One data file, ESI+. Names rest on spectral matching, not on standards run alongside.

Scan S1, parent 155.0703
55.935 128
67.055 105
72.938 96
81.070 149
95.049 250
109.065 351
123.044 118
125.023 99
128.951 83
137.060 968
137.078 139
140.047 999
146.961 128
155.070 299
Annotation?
Ion formula C8H11O3+; adduct and structure open. Estimated probability 1.00. tR 101 s.
Fragment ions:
- 155.070 C8H11O3+ (precursor)
- 140.047 C7H8O3+•
- 137.060 C8H9O2+
- 125.023 C6H5O3+
- 123.044 C7H7O2+
- 109.065 C7H9O+
- 95.049 C6H7O+
- 81.070 C6H9+
- 67.055 C5H7+

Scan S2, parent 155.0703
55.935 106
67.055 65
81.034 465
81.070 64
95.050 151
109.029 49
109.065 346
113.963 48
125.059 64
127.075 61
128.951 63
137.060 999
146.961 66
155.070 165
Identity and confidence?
C8H11O3+; most likely C8H10O3 as [M+H]+. No structure assigned. Estimated probability 0.91. tR 64 s.
Fragment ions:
- 155.070 C8H11O3+ (precursor)
- 137.060 C8H9O2+
- 127.075 C7H11O2+
- 125.059 C7H9O2+
- 109.065 C7H9O+
- 109.029 C6H5O2+
- 95.050 C6H7O+
- 81.070 C6H9+
- 81.034 C5H5O+
- 67.055 C5H7+

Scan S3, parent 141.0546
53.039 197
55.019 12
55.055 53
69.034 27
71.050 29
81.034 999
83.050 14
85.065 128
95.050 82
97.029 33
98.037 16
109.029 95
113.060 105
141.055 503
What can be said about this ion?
C7H9O3+; most likely C7H8O3 as [M+H]+. No structure assigned. Estimated probability 0.73. tR 85 s.
Fragment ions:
- 141.055 C7H9O3+ (precursor)
- 113.060 C6H9O2+
- 109.029 C6H5O2+
- 95.050 C6H7O+
- 85.065 C5H9O+
- 81.034 C5H5O+
- 55.055 C4H7+
- 53.039 C4H5+
Ranked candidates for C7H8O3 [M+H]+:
- COCc1ccc(C=O)o1 (0.15)
- 4-methoxycyclohex-4-ene-1,2-dione, COC1=CCC(=O)C(=O)C1 (0.04)
- 4-methoxycyclohex-4-ene-1,3-dione, COC1=CCC(=O)CC1=O (0.03)
- not listed (0.78)

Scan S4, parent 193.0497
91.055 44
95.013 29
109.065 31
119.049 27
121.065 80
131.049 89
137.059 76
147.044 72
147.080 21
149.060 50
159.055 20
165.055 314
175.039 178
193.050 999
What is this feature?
Ion formula C10H9O4+; adduct and structure open. Class: Coumarins and derivatives. Estimated probability 1.00. tR 114 s.
Fragment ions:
- 193.050 C10H9O4+ (precursor)
- 175.039 C10H7O3+
- 165.055 C9H9O3+
- 149.060 C9H9O2+
- 147.044 C9H7O2+
- 137.059 C8H9O2+
- 131.049 C9H7O+
- 121.065 C8H9O+
- 119.049 C8H7O+
- 109.065 C7H9O+
- 95.013 C5H3O2+
- 91.055 C7H7+

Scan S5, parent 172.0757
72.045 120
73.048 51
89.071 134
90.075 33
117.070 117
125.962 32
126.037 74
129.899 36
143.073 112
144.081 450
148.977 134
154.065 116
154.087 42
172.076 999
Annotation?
Ion formula C11H10NO+; adduct and structure open. Estimated probability 1.00. tR 120 s.
Fragment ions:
- 172.076 C11H10NO+ (precursor)
- 154.065 C11H8N+
- 144.081 C10H10N+
- 143.073 C10H9N+•
- 117.070 C9H9+
- 72.045 C3H6NO+
Ranked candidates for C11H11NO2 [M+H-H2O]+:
- Phensuximide, CN1C(=O)CC(c2ccccc2)C1=O (0.10)
- not listed (0.90)

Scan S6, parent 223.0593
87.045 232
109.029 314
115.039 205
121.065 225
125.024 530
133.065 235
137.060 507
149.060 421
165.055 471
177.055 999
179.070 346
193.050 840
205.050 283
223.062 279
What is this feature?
Ion formula C11H11O5+; adduct and structure open. Estimated probability 1.00. tR 116 s.
Fragment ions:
- 223.062 C11H11O5+ (precursor)
- 205.050 C11H9O4+
- 193.050 C10H9O4+
- 179.070 C10H11O3+
- 177.055 C10H9O3+
- 165.055 C9H9O3+
- 149.060 C9H9O2+
- 137.060 C8H9O2+
- 133.065 C9H9O+
- 125.024 C6H5O3+
- 121.065 C8H9O+
- 115.039 C5H7O3+
- 109.029 C6H5O2+
- 87.045 C4H7O2+

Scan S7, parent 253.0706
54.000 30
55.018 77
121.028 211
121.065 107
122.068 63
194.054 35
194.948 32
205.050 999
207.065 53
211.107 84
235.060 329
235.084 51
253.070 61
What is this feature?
C12H13O6+; most likely C12H12O6 as [M+H]+. No structure assigned. Estimated probability 0.89. tR 110 s.
Fragment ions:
- 253.070 C12H13O6+ (precursor)
- 235.060 C12H11O5+
- 207.065 C11H11O4+
- 205.050 C11H9O4+
- 121.065 C8H9O+
- 121.028 C7H5O2+
- 55.018 C3H3O+

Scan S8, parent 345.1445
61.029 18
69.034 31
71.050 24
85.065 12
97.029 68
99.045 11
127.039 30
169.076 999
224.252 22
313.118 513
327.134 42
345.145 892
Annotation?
C18H21N2O5+; most likely C18H20N2O5 as [M+H]+. No structure assigned. Estimated probability 0.88. tR 74 s.
Fragment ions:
- 345.145 C18H21N2O5+ (precursor)
- 313.118 C17H17N2O4+
- 169.076 C11H9N2+
- 97.029 C5H5O2+

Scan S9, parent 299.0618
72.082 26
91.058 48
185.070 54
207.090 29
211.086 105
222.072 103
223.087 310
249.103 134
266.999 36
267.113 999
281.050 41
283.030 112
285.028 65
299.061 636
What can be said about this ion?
Unknown. tR 115 s.

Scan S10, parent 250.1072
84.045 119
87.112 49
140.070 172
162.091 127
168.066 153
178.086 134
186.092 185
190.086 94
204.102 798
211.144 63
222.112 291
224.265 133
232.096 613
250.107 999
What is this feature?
Ion formula C13H16NO4+; adduct and structure open. Estimated probability 1.00. tR 116 s.
Fragment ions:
- 250.107 C13H16NO4+ (precursor)
- 232.096 C13H14NO3+
- 204.102 C12H14NO2+
- 190.086 C11H12NO2+
- 186.092 C12H12NO+
- 178.086 C10H12NO2+
- 168.066 C8H10NO3+
- 162.091 C10H12NO+
- 140.070 C7H10NO2+
- 84.045 C4H6NO+

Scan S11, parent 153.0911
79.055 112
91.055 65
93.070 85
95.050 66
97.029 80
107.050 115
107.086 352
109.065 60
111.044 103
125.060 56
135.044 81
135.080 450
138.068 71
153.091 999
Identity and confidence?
Ion formula C9H13O2+; adduct and structure open. Estimated probability 1.00. tR 116 s.
Fragment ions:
- 153.091 C9H13O2+ (precursor)
- 138.068 C8H10O2+•
- 135.080 C9H11O+
- 125.060 C7H9O2+
- 111.044 C6H7O2+
- 109.065 C7H9O+
- 107.086 C8H11+
- 107.050 C7H7O+
- 97.029 C5H5O2+
- 95.050 C6H7O+
- 93.070 C7H9+
- 91.055 C7H7+
- 79.055 C6H7+
Ranked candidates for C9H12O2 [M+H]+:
- CC1=CC(=O)CC(C)(C)C1=O (0.04)
- 2-Propenyl 2,4-hexadienoate, C=CCOC(=O)C=CC=CC (0.03)
- C=CCC1=C(C)C(O)CC1=O (0.03)
- not listed (0.90)

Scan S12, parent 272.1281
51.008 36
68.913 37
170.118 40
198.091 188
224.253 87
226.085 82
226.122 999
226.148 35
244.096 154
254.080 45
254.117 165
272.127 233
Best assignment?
C16H18NO3+; most likely C16H17NO3 as [M+H]+. No structure assigned. Estimated probability 0.95. tR 110 s.
Fragment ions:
- 272.127 C16H18NO3+ (precursor)
- 244.096 C14H14NO3+
- 226.122 C15H16NO+
- 198.091 C13H12NO+
Ranked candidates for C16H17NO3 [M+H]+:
- 2-[1-ethyl-6-(4-methylphenyl)-2-oxo-3-pyridinyl]acetic acid, CCn1c(-c2ccc(C)cc2)ccc(CC(=O)O)c1=O (0.07)
- O=C(O)C1(c2ccc3[nH]c4c(c3c2)COCC4)CCC1 (0.03)
- not listed (0.90)

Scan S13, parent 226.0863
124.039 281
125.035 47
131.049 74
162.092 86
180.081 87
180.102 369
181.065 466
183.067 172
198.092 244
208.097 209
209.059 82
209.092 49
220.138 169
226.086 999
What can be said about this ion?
Ion formula C14H12NO2+; adduct and structure open. Estimated probability 1.00. tR 126 s.
Fragment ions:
- 226.086 C14H12NO2+ (precursor)
- 198.092 C13H12NO+
- 183.067 C12H9NO+•
- 181.065 C13H9O+
- 180.081 C13H10N+
- 131.049 C9H7O+
- 124.039 C6H6NO2+

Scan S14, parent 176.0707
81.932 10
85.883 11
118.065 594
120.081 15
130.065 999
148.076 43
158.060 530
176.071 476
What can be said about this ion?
C10H10NO2+; most likely C10H9NO2 as [M+H]+. No structure assigned. Estimated probability 0.92. tR 125 s.
Fragment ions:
- 176.071 C10H10NO2+ (precursor)
- 158.060 C10H8NO+
- 148.076 C9H10NO+
- 130.065 C9H8N+
- 118.065 C8H8N+

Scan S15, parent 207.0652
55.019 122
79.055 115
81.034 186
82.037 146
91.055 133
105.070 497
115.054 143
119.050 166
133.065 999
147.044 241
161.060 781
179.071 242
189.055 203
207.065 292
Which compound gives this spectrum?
Ion formula C11H11O4+; adduct and structure open. Estimated probability 1.00. tR 103 s.
Fragment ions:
- 207.065 C11H11O4+ (precursor)
- 189.055 C11H9O3+
- 179.071 C10H11O3+
- 161.060 C10H9O2+
- 147.044 C9H7O2+
- 133.065 C9H9O+
- 119.050 C8H7O+
- 115.054 C9H7+
- 105.070 C8H9+
- 91.055 C7H7+
- 81.034 C5H5O+
- 79.055 C6H7+
- 55.019 C3H3O+

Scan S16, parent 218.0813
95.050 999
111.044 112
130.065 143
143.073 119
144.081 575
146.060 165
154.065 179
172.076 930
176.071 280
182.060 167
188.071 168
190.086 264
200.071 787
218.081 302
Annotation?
Ion formula C12H12NO3+; adduct and structure open. Estimated probability 0.99. tR 117 s.
Fragment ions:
- 218.081 C12H12NO3+ (precursor)
- 200.071 C12H10NO2+
- 190.086 C11H12NO2+
- 188.071 C11H10NO2+
- 182.060 C12H8NO+
- 176.071 C10H10NO2+
- 172.076 C11H10NO+
- 154.065 C11H8N+
- 146.060 C9H8NO+
- 144.081 C10H10N+
- 143.073 C10H9N+•
- 130.065 C9H8N+
- 111.044 C6H7O2+
- 95.050 C6H7O+

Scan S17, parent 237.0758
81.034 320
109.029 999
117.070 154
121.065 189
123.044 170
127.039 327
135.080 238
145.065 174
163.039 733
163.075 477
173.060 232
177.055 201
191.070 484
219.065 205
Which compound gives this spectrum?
C12H13O5+; most likely C12H12O5 as [M+H]+. No structure assigned. Estimated probability 0.89. tR 68 s.
Fragment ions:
- 219.065 C12H11O4+
- 191.070 C11H11O3+
- 177.055 C10H9O3+
- 173.060 C11H9O2+
- 163.075 C10H11O2+
- 163.039 C9H7O3+
- 145.065 C10H9O+
- 135.080 C9H11O+
- 127.039 C6H7O3+
- 123.044 C7H7O2+
- 121.065 C8H9O+
- 117.070 C9H9+
- 109.029 C6H5O2+
- 81.034 C5H5O+

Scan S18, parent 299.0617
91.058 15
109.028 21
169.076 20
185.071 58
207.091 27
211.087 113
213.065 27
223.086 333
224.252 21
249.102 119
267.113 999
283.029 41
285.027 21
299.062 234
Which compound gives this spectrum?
Unassigned. tR 121 s.

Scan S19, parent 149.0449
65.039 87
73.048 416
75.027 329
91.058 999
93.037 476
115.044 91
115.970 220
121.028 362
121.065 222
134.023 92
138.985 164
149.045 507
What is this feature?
Not annotated. tR 80 s.

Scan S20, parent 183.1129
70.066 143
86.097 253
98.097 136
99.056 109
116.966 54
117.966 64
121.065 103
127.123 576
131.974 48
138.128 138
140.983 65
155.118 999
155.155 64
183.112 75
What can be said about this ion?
Ion formula C9H15N2O2+; adduct and structure open. Estimated probability 0.97. tR 99 s.
Fragment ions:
- 183.112 C9H15N2O2+ (precursor)
- 155.118 C8H15N2O+
- 127.123 C7H15N2+
- 121.065 C8H9O+
- 99.056 C4H7N2O+
- 98.097 C6H12N+
- 86.097 C5H12N+
- 70.066 C4H8N+
Ranked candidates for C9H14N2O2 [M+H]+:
- Cyclo(dehydroala-Leu), C=C1NC(=O)C(CC(C)C)NC1=O (0.22)
- Cyclo-(dehydroAla-Ile), C=C1NC(=O)C(C(C)CC)NC1=O (0.04)
- not listed (0.74)

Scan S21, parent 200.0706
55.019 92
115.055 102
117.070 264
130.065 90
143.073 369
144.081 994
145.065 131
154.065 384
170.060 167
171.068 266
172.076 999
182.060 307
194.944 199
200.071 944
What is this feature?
Ion formula C12H10NO2+; adduct and structure open. Estimated probability 1.00. tR 118 s.
Fragment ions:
- 200.071 C12H10NO2+ (precursor)
- 182.060 C12H8NO+
- 172.076 C11H10NO+
- 171.068 C11H9NO+•
- 170.060 C11H8NO+
- 154.065 C11H8N+
- 145.065 C10H9O+
- 144.081 C10H10N+
- 143.073 C10H9N+•
- 130.065 C9H8N+
- 117.070 C9H9+
- 115.055 C9H7+
- 55.019 C3H3O+

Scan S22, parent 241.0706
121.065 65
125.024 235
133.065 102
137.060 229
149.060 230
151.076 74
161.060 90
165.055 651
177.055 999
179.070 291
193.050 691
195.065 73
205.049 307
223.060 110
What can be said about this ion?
C11H13O6+; most likely C11H12O6 as [M+H]+. No structure assigned. Estimated probability 0.94. tR 117 s.
Fragment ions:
- 205.049 C11H9O4+
- 195.065 C10H11O4+
- 193.050 C10H9O4+
- 179.070 C10H11O3+
- 177.055 C10H9O3+
- 165.055 C9H9O3+
- 161.060 C10H9O2+
- 151.076 C9H11O2+
- 149.060 C9H9O2+
- 137.060 C8H9O2+
- 133.065 C9H9O+
- 125.024 C6H5O3+
- 121.065 C8H9O+

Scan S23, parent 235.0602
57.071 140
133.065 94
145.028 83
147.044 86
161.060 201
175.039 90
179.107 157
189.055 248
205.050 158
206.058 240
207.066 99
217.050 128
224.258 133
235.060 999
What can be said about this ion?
C12H11O5+; most likely C12H10O5 as [M+H]+. No structure assigned. Estimated probability 0.84. tR 97 s.
Fragment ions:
- 235.060 C12H11O5+ (precursor)
- 217.050 C12H9O4+
- 207.066 C11H11O4+
- 206.058 C11H10O4+•
- 205.050 C11H9O4+
- 189.055 C11H9O3+
- 175.039 C10H7O3+
- 161.060 C10H9O2+
- 147.044 C9H7O2+
- 145.028 C9H5O2+
- 133.065 C9H9O+

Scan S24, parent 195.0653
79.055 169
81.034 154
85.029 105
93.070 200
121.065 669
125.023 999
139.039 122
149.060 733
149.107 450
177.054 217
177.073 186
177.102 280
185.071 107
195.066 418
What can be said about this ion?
Ion formula C10H11O4+; adduct and structure open. Estimated probability 1.00. tR 124 s.
Fragment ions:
- 195.066 C10H11O4+ (precursor)
- 177.054 C10H9O3+
- 149.060 C9H9O2+
- 139.039 C7H7O3+
- 125.023 C6H5O3+
- 121.065 C8H9O+
- 93.070 C7H9+
- 85.029 C4H5O2+
- 81.034 C5H5O+
- 79.055 C6H7+

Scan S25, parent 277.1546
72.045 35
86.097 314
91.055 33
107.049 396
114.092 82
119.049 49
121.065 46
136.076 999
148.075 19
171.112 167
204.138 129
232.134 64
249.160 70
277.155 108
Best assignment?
Cyclo(Tyr-Leu), C15H20N2O3, [M+H]+, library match (level 2). SMILES CC(C)CC1NC(=O)C(Cc2ccc(O)cc2)NC1=O No standard was run, so an isomer is possible. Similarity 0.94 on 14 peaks. tR 103 s.
Fragment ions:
- 277.155 C15H21N2O3+ (precursor)
- 249.160 C14H21N2O2+
- 232.134 C14H18NO2+
- 204.138 C13H18NO+
- 171.112 C8H15N2O2+
- 148.075 C9H10NO+
- 136.076 C8H10NO+
- 121.065 C8H9O+
- 119.049 C8H7O+
- 114.092 C6H12NO+
- 107.049 C7H7O+
- 91.055 C7H7+
- 86.097 C5H12N+
- 72.045 C3H6NO+

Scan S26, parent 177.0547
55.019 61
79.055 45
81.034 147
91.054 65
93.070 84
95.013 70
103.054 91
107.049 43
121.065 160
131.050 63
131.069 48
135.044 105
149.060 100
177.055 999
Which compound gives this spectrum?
Ion formula C10H9O3+; adduct and structure open. Estimated probability 0.99. tR 124 s.
Fragment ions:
- 177.055 C10H9O3+ (precursor)
- 149.060 C9H9O2+
- 135.044 C8H7O2+
- 131.050 C9H7O+
- 121.065 C8H9O+
- 107.049 C7H7O+
- 103.054 C8H7+
- 95.013 C5H3O2+
- 93.070 C7H9+
- 91.054 C7H7+
- 81.034 C5H5O+
- 79.055 C6H7+
- 55.019 C3H3O+

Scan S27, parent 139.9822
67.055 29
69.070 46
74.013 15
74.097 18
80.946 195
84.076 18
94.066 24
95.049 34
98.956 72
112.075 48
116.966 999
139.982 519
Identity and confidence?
Unassigned. tR 113 s.

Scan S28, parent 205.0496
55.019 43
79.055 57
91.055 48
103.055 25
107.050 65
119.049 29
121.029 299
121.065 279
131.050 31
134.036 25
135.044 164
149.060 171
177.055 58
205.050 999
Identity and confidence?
Ion formula C11H9O4+; adduct and structure open. Estimated probability 1.00. tR 125 s.
Fragment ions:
- 205.050 C11H9O4+ (precursor)
- 177.055 C10H9O3+
- 149.060 C9H9O2+
- 135.044 C8H7O2+
- 131.050 C9H7O+
- 121.065 C8H9O+
- 121.029 C7H5O2+
- 119.049 C8H7O+
- 107.050 C7H7O+
- 103.055 C8H7+
- 91.055 C7H7+
- 55.019 C3H3O+

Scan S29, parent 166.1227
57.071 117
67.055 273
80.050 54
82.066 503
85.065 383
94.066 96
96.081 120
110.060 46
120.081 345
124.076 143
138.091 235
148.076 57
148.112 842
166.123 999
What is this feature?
Ion formula C10H16NO+; adduct and structure open. Estimated probability 1.00. tR 119 s.
Fragment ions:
- 166.123 C10H16NO+ (precursor)
- 148.112 C10H14N+
- 138.091 C8H12NO+
- 124.076 C7H10NO+
- 120.081 C8H10N+
- 110.060 C6H8NO+
- 96.081 C6H10N+
- 94.066 C6H8N+
- 85.065 C5H9O+
- 82.066 C5H8N+
- 80.050 C5H6N+
- 67.055 C5H7+
- 57.071 C4H9+

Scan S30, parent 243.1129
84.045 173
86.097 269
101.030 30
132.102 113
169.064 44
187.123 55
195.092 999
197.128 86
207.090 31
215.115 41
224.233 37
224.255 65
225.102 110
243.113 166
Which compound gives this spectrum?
C14H15N2O2+; most likely C14H14N2O2 as [M+H]+. No structure assigned. Estimated probability 0.98. tR 90 s.
Fragment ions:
- 243.113 C14H15N2O2+ (precursor)
- 225.102 C14H13N2O+
- 195.092 C13H11N2+
- 187.123 C12H15N2+
- 169.064 C12H9O+
- 84.045 C4H6NO+
Ranked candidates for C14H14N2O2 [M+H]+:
- Fusarindole C, OCCC(O)c1nccc2c1[nH]c1ccccc12 (0.48)
- [3-(hydroxymethyl)-9-methylpyrido[3,4-b]indol-4-yl]methanol, Cn1c2ccccc2c2c(CO)c(CO)ncc21 (0.03)
- not listed (0.49)

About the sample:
Listed for the study as a whole: Botrytis cinerea, Bacillus subtilis
Instrument: Q Exactive HF
Preparation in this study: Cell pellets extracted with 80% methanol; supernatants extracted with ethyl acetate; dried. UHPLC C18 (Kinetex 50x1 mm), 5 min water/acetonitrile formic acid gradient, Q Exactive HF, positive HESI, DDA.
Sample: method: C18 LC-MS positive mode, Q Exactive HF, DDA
Project: Botrytis-Bacillus - Interaction
Accession: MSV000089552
